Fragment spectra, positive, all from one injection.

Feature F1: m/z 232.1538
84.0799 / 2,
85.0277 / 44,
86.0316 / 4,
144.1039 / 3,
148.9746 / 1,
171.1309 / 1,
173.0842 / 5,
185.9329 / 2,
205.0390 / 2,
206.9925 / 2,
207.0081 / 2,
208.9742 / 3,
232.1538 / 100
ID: Ion formula C11H22NO4+; adduct and structure open. Observed at 1.5 min.
Fragment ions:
85.0277 C4H5O2+
232.1538 C11H22NO4+ precursor

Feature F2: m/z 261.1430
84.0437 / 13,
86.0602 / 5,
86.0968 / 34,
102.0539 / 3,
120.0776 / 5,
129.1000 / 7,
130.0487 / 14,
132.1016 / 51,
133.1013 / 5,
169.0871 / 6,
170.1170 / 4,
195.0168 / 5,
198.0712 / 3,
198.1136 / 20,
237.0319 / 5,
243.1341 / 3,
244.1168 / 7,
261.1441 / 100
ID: Likely formula C11H20N2O5 ([M+H]+, ion C11H21N2O5+). Class: Carboxylic acids and derivatives. Observed at 1.8 min.
Fragment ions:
84.0437 C4H6NO+
86.0602 C4H8NO+
86.0968 C5H12N+
102.0539 C4H8NO2+
130.0487 C5H8NO3+
132.1016 C6H14NO2+
133.1013 C10H13+
170.1170 C9H16NO2+
243.1341 C11H19N2O4+
244.1168 C11H18NO5+
261.1441 C11H21N2O5+ precursor
Chance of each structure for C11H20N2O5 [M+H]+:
0.30 gamma-Glutamylleucine, CC(C)CC(NC(=O)CCC(N)C(=O)O)C(=O)O
0.14 gamma-Glu-Ile, CCC(C)C(NC(=O)CCC(N)C(=O)O)C(=O)O
0.56 other

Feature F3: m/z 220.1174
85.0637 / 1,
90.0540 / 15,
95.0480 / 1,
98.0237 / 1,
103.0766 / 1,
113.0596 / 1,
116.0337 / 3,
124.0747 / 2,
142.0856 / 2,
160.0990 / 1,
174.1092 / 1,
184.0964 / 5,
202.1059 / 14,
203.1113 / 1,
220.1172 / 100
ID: Level 2: pantothenic acid | C9H17NO5 | [M+H]+ | CC(C)(CO)C(O)C(=O)NCCC(=O)O Isomers are not excluded. Observed at 1.7 min.
Fragment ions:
85.0637 C5H9O+
90.0540 C3H8NO2+
95.0480 C6H7O+
98.0237 C4H4NO2+
116.0337 C4H6NO3+
124.0747 C7H10NO+
142.0856 C7H12NO2+
184.0964 C9H14NO3+
202.1059 C9H16NO4+
220.1172 C9H18NO5+ precursor

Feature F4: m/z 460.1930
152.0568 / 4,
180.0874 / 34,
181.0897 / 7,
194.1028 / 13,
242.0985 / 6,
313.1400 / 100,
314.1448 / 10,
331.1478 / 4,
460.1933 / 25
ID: 5-methyltetrahydrofolic acid, CN1c2c(nc(N)[nH]c2=O)NCC1CNc1ccc(C(=O)NC(CCC(=O)O)C(=O)O)cc1; C20H25N7O6, [M+H]+. No standard was run. Class: Pteridines and derivatives. Observed at 1.7 min.
Fragment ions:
180.0874 C7H10N5O+
194.1028 C8H12N5O+
242.0985 C7H12N7O3+
313.1400 C15H17N6O2+
460.1933 C20H26N7O6+ precursor
Chance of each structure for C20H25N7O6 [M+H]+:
0.93 5-methyltetrahydrofolic acid, CN1c2c(nc(N)[nH]c2=O)NCC1CNc1ccc(C(=O)NC(CCC(=O)O)C(=O)O)cc1
0.07 other

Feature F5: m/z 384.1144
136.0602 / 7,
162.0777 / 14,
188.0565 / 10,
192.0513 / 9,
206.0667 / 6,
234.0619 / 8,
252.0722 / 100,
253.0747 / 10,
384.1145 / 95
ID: S-N6-succinyladenosine, C14H17N5O8, [M+H]+, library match (level 2). SMILES O=C(O)CC(Nc1ncnc2c1ncn2C1OC(CO)C(O)C1O)C(=O)O. Observed at 1.7 min.
Fragment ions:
136.0602 C4H10NO4+
162.0777 C7H8N5+
188.0565 C8H6N5O+
192.0513 C7H6N5O2+
206.0667 C8H8N5O2+
234.0619 C9H8N5O3+
252.0722 C9H10N5O4+
384.1145 C14H18N5O8+ precursor

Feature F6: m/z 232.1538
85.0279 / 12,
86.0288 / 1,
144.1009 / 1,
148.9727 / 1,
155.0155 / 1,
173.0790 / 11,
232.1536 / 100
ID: [M+H]+ of CAR 4:0, C11H21NO4 (rule-based lipid annotation). Observed at 1.6 min.
Fragment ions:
85.0279 C4H5O2+
144.1009 C7H14NO2+
232.1536 C11H22NO4+ precursor

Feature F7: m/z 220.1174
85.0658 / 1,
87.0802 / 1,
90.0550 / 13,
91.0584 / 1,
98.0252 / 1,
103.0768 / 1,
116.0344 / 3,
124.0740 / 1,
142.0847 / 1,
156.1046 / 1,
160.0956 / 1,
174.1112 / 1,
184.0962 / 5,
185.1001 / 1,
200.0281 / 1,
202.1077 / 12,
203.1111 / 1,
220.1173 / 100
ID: [M+H]+, C9H17NO5, CC(C)(CO)C(O)C(=O)NCCC(=O)O, pantothenic acid [level 2]. Observed at 1.6 min.
Fragment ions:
87.0802 C5H11O+
90.0550 C3H8NO2+
116.0344 C4H6NO3+
160.0956 C7H14NO3+
174.1112 C8H16NO3+
184.0962 C9H14NO3+
202.1077 C9H16NO4+
220.1173 C9H18NO5+ precursor

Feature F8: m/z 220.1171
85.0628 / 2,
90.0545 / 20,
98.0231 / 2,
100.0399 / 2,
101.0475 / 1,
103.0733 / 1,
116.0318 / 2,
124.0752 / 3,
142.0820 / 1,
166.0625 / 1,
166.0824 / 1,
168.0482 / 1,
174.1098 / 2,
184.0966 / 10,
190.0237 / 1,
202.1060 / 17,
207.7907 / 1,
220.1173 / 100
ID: Tentative: pantothenic acid (C9H17NO5, [M+H]+), CC(C)(CO)C(O)C(=O)NCCC(=O)O, or a close isomer. Observed at 1.6 min.
Fragment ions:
90.0545 C3H8NO2+
98.0231 C4H4NO2+
100.0399 C4H6NO2+
124.0752 C7H10NO+
184.0966 C9H14NO3+
202.1060 C9H16NO4+
220.1173 C9H18NO5+ precursor

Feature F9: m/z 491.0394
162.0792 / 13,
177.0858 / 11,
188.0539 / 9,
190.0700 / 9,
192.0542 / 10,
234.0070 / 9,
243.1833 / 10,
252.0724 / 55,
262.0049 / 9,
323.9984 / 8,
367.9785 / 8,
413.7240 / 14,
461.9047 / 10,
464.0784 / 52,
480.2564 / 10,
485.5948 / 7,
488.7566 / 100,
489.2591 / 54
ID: No confident match or formula. Observed at 1.6 min.

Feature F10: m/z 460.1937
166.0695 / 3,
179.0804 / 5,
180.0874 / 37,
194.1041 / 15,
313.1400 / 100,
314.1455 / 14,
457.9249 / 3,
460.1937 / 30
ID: 5-methyltetrahydrofolic acid, CN1c2c(nc(N)[nH]c2=O)NCC1CNc1ccc(C(=O)NC(CCC(=O)O)C(=O)O)cc1; C20H25N7O6, [M+H]+. No standard was run. Observed at 1.7 min.
Fragment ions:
179.0804 C9H11N2O2+
180.0874 C7H10N5O+
194.1041 C10H14N2O2+•
313.1400 C15H17N6O2+
460.1937 C20H26N7O6+ precursor
Chance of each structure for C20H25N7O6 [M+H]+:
0.92 5-methyltetrahydrofolic acid, CN1c2c(nc(N)[nH]c2=O)NCC1CNc1ccc(C(=O)NC(CCC(=O)O)C(=O)O)cc1
0.08 other

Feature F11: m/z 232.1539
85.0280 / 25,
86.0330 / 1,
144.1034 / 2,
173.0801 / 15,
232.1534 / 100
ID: Ion formula C11H22NO4+; adduct and structure open. Observed at 1.7 min.
Fragment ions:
85.0280 C4H5O2+
173.0801 C8H13O4+
232.1534 C11H22NO4+ precursor

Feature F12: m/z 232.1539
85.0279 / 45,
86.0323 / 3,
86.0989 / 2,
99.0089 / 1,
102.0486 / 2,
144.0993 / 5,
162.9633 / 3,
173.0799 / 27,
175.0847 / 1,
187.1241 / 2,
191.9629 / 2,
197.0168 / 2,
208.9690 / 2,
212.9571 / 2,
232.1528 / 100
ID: Ion formula C11H22NO4+; adduct and structure open. Observed at 1.5 min.
Fragment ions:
85.0279 C4H5O2+
173.0799 C8H13O4+
232.1528 C11H22NO4+ precursor

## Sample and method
Organism: Mus musculus
Acquired on: maXis
Health: autism spectrum disorder model
Study: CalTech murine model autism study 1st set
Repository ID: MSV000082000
